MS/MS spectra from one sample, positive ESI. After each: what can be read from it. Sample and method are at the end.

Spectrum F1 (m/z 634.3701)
- top: 451.301 [C24H44NaO6+] / 575.293 / 634.367 [C29H58NNaO10P+ (precursor)]
- high: 86.095 [C5H12N+] / 602.340
- mid: 146.981 [C2H5NaO4P+] / 174.075 / 184.071 / 543.267 / 576.293
- low: 104.106 [C5H14NO+] / 135.112 / 313.271 [C19H37O3+] / 419.270 / 452.306 / 507.243 / 518.319 / 603.341
Annotation: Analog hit: PC 21:1;O2 | [M+Na]+ | delta +2.0157 | +H2. So [M+Na]+ of C29H58NO10P. The formula is firmer than the structure. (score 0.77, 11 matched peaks).

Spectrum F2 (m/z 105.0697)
- top: 77.038 [C6H5+ (C2H4 lost)]
- high: 51.022 [C4H3+ (C4H6 lost)] / 79.053 [C6H7+ (C2H2 lost)] / 105.070 [C8H9+ (precursor)]
- mid: 103.054
- low: 45.034 / 46.037 / 58.064 / 60.076
Annotation: The ion is C8H9+.

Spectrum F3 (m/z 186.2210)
- top: 57.070 [C4H9+] / 130.158 [C8H20N+ (C4H8 lost)] / 186.221 [C12H28N+ (precursor)]
- high: 41.039 [C3H5+] / 74.097 [C4H12N+] / 86.096 [C5H12N+]
- mid: 44.050 [C2H6N+] / 60.959 / 98.975 / 128.144 [C8H18N+ (C4H10 lost)]
- low: 61.039 / 72.080 [C4H10N+] / 84.959 / 88.101 / 92.058 / 96.043 / 130.127 / 131.086
Annotation: The ion is C12H28N+. Likely class: Organonitrogen compounds.

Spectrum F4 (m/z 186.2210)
- top: 130.159 [C8H20N+ (C4H8 lost)] / 186.220 [C12H28N+ (precursor)]
- high: 41.039 [C3H5+] / 57.070 [C4H9+] / 74.096 [C4H12N+]
- mid: 60.079 [C3H10N+] / 86.096 [C5H12N+] / 124.998
- low: 72.083 / 92.057 / 105.069 / 127.004 / 128.143 [C8H18N+ (C4H10 lost)]
Annotation: The ion is C12H28N+. Likely class: Organonitrogen compounds.

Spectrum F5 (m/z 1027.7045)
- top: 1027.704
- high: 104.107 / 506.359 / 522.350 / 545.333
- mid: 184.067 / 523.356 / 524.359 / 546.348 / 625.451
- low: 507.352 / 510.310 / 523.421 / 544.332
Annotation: Unknown.

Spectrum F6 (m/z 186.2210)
- top: 57.070 [C4H9+] / 130.159 [C8H20N+ (C4H8 lost)] / 186.221 [C12H28N+ (precursor)]
- high: 41.039 [C3H5+] / 74.097 [C4H12N+]
- mid: 72.081 [C4H10N+] / 86.099 / 105.069 / 127.003 / 128.141
- low: 43.054 / 57.936
Annotation: The ion is C12H28N+. Likely class: Organonitrogen compounds.

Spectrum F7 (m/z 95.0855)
- top: 55.055 [C4H7+ (C3H4 lost)]
- high: 41.040 [C3H5+ (C4H6 lost)] / 67.054 [C5H7+ (C2H4 lost)]
- mid: 52.028 / 65.039 [C5H5+ (C2H6 lost)] / 77.038 / 78.044 / 79.052 / 80.061 / 95.085 [C7H11+ (precursor)]
Annotation: The ion is C7H11+.

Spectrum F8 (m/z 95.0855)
- top: 55.055 [C4H7+ (C3H4 lost)] / 67.055 [C5H7+ (C2H4 lost)]
- high: 41.039 [C3H5+ (C4H6 lost)] / 80.062
- mid: 53.040 [C4H5+ (C3H6 lost)] / 65.039 [C5H5+ (C2H6 lost)] / 77.040 / 93.067 / 95.084 [C7H11+ (precursor)]
- low: 51.024
Annotation: The ion is C7H11+. May be an in-source fragment.

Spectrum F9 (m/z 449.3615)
- top: 389.340 [C26H45O2+ (C2H4O2 lost)] / 413.338 [C28H45O2+ (2 H2O lost)] / 431.348 [C28H47O3+ (H2O lost)]
- high: 57.070 [C4H9+] / 67.055 [C5H7+] / 71.085 [C5H11+] / 83.084 / 107.086 [C8H11+] / 121.100 [C9H13+] / 135.115 / 184.071 / 301.253 [C21H33O+] / 403.353
- mid: 81.069 [C6H9+] / 140.113 / 181.123 [C11H17O2+] / 231.210 [C17H27+] / 317.284 [C22H37O+] / 385.343 [C27H45O+ (CH2O2 + H2O lost)] / 390.341 / 414.349 / 434.270
Annotation: The ion is C28H49O4+.

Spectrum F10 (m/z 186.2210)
- top: 57.071 [C4H9+] / 130.159 [C8H20N+ (C4H8 lost)] / 186.220 [C12H28N+ (precursor)]
- high: 41.039 [C3H5+] / 74.097 [C4H12N+]
- mid: 128.142 [C8H18N+ (C4H10 lost)]
- low: 56.964 / 69.071 / 72.082 / 88.097 / 96.957 / 105.071 / 116.058 / 127.001 / 141.071 / 145.100 / 158.972
Annotation: The ion is C12H28N+. Likely class: Organonitrogen compounds.

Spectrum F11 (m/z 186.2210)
- top: 57.071 [C4H9+ from *CCCC] / 130.159 [C8H20N+ from *N(CCCC)CCCC] / 186.220 [C12H28N+ (precursor)]
- high: 41.039 / 74.096 [C4H12N+]
- mid: 44.051 / 84.081 / 86.097 [C5H12N+] / 125.001 / 128.121 / 128.142 [C8H18N+ from *N(CCCC)CCCC]
- low: 88.101 / 158.071 / 171.091
Annotation: C12H27N, seen as [M+H]+. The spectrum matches Tributylamine, CCCCN(CCCC)CCCC (MSI level 2). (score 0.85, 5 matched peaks).

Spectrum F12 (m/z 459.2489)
- top: 459.247 [C21H41NaO7P+ (precursor)]
- high: 339.287 [C19H40NaO3+]
- mid: 120.966 / 195.002 [C3H9NaO6P+] / 379.279 [C21H40NaO4+ (HPO3 lost)] / 441.235 [C21H39NaO6P+ (H2O lost)]
- low: 57.034 / 57.069 / 67.054 / 95.086 [C7H11+] / 99.079 / 146.981 [C2H5NaO4P+] / 176.991 [C3H7NaO5P+] / 184.070 / 273.183 / 287.235 / 291.190 / 313.275 / 340.290 / 361.271 [C21H38NaO3+ (H3PO4 lost)] / 378.343 / 441.338
Annotation: [M+Na]+ of C21H41O7P. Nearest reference: LPA 18:1; the fit is partial. Class: lysophosphatidic acid. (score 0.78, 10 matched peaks).

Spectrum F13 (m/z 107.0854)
- top: 65.039 [C5H5+ (C3H6 lost)] / 91.054 [C7H7+ (CH4 lost)]
- high: 41.039 [C3H5+ (C5H6 lost)] / 77.039 [C6H5+ (C2H6 lost)] / 79.054 [C6H7+ (C2H4 lost)] / 105.070
- mid: 55.056 / 67.054 [C5H7+ (C3H4 lost)] / 92.061 / 107.084
- low: 51.023 / 55.017
Annotation: The ion is C8H11+.

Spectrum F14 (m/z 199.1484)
- top: 157.100 [C12H13+ (C3H6 lost)] / 184.123 / 199.147 [C15H19+ (precursor)]
- high: 43.054 [C3H7+] / 55.054 [C4H7+] / 77.039 [C6H5+] / 91.054 [C7H7+] / 93.068 / 105.070 [C8H9+ (C7H10 lost)] / 107.085 [C8H11+ (C7H8 lost)] / 119.084 [C9H11+ (C6H8 lost)] / 129.070 [C10H9+ (C5H10 lost)] / 142.077 / 143.085 [C11H11+ (C4H8 lost)] / 155.085 [C12H11+ (C3H8 lost)] / 156.091 / 169.100 [C13H13+ (C2H6 lost)] / 170.107 / 171.114
- mid: 69.070 [C5H9+] / 79.055 [C6H7+] / 128.061
Annotation: The ion is C15H19+.

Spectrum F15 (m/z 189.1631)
- top: 69.070 [C5H9+] / 119.085 [C9H11+ (C5H10 lost)] / 133.100 [C10H13+ (C4H8 lost)]
- high: 55.055 [C4H7+] / 81.070 [C6H9+] / 91.054 [C7H7+ (C7H14 lost)] / 105.070 [C8H9+ (C6H12 lost)] / 147.116 [C11H15+ (C3H6 lost)]
- mid: 41.039 [C3H5+] / 43.055 [C3H7+] / 67.054 [C5H7+] / 93.069 [C7H9+ (C7H12 lost)] / 95.085 [C7H11+ (C7H10 lost)] / 103.053 [C8H7+ (C6H14 lost)] / 107.086 [C8H11+ (C6H10 lost)] / 121.101 [C9H13+ (C5H8 lost)] / 145.101 [C11H13+ (C3H8 lost)] / 159.114 / 160.123 / 161.130 / 174.136 / 189.162 [C14H21+ (precursor)]
Annotation: The ion is C14H21+.

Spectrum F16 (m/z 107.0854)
- top: 65.039 [C5H5+ (C3H6 lost)] / 91.055 [C7H7+ (CH4 lost)]
- high: 77.039 [C6H5+ (C2H6 lost)] / 79.054 [C6H7+ (C2H4 lost)] / 105.070
- mid: 41.040 [C3H5+ (C5H6 lost)] / 51.023 [C4H3+ (C4H8 lost)] / 67.054 [C5H7+ (C3H4 lost)] / 92.061
- low: 53.039 / 55.018 / 67.027 / 81.032
Annotation: The ion is C8H11+.

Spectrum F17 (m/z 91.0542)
- top: 65.039 [C5H5+ (C2H2 lost)] / 91.054 [C7H7+ (precursor)]
- mid: 41.039 [C3H5+ (C4H2 lost)] / 51.023 [C4H3+ (C3H4 lost)] / 63.023 [C5H3+ (C2H4 lost)]
Annotation: The ion is C7H7+.

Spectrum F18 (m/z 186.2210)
- top: 130.158 [C8H20N+ (C4H8 lost)] / 186.220 [C12H28N+ (precursor)]
- high: 41.039 [C3H5+] / 57.070 [C4H9+] / 74.096 [C4H12N+]
- mid: 72.081 [C4H10N+] / 91.056 / 105.069 / 128.144 [C8H18N+ (C4H10 lost)]
- low: 43.054 / 44.050 / 55.054 / 58.995 / 60.081 / 69.057 / 84.045 / 86.098 / 93.068 / 112.970 / 143.084 / 156.093 / 171.114
Annotation: The ion is C12H28N+. Likely class: Organonitrogen compounds.

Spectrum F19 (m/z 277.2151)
- top: 55.054 [C4H7+] / 69.071 [C5H9+] / 81.070 [C6H9+] / 93.070 [C7H9+] / 95.085 [C7H11+] / 107.086 [C8H11+] / 121.101 [C9H13+] / 135.116 [C10H15+]
- high: 41.040 [C3H5+] / 43.018 [C2H3O+] / 57.071 [C4H9+] / 67.055 [C5H7+] / 71.086 [C5H11+] / 79.054 [C6H7+] / 83.086 [C6H11+] / 91.053 [C7H7+] / 97.100 [C7H13+] / 109.103 / 119.085 [C9H11+] / 133.100 [C10H13+] / 147.118 / 149.132 [C11H17+]
Annotation: The ion is C18H29O2+.

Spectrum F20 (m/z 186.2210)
- top: 130.158 [C8H20N+ (C4H8 lost)] / 186.221 [C12H28N+ (precursor)]
- high: 41.039 [C3H5+] / 57.071 [C4H9+] / 74.097 [C4H12N+]
- mid: 128.143 [C8H18N+ (C4H10 lost)]
- low: 45.034 / 86.097 [C5H12N+] / 94.072 / 107.085 / 114.072 / 127.028 / 143.972 / 154.076 / 156.093 / 168.062
Annotation: The ion is C12H28N+. Likely class: Organonitrogen compounds.

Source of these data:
Organism: Homo sapiens
Acquired on: 6545 Q-TOF LC/MS
Study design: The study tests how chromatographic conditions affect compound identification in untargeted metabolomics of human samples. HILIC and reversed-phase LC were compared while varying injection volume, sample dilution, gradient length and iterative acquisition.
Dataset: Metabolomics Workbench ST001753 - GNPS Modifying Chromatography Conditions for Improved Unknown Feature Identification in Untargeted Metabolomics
